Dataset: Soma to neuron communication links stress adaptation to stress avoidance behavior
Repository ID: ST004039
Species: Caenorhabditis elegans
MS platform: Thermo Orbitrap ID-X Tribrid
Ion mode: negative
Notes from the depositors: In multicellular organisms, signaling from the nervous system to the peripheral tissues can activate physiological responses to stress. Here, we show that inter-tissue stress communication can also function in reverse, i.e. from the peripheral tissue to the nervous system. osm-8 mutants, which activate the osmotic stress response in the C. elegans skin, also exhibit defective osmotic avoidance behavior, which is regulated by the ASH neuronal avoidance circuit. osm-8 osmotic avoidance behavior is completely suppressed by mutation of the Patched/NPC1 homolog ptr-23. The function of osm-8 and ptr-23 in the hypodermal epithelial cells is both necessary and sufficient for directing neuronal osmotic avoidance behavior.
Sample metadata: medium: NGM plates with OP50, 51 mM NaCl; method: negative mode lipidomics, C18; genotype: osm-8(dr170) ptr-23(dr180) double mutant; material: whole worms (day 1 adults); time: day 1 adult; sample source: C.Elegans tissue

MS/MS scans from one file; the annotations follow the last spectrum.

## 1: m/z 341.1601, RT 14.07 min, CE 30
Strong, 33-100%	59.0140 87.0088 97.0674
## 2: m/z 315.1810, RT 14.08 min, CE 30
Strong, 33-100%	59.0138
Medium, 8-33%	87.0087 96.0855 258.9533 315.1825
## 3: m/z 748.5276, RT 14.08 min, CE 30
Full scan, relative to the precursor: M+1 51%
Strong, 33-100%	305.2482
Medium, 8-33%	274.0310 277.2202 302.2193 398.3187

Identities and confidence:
1 (341.1601): Composition C17H25O7-; not identified further.
Peak formulas, by exact mass: 87.0088 C3H3O3-; 59.0140 C2H3O2-
2 (315.1810): Composition C16H27O6-; not identified further.
Peak formulas, by exact mass: 315.1825 C16H27O6- precursor; 87.0087 C3H3O3-; 59.0138 C2H3O2-
3 (748.5276): [M-H]- of PE O-38:6, C43H76NO7P.
Peak formulas, by exact mass: 305.2482 C20H33O2-
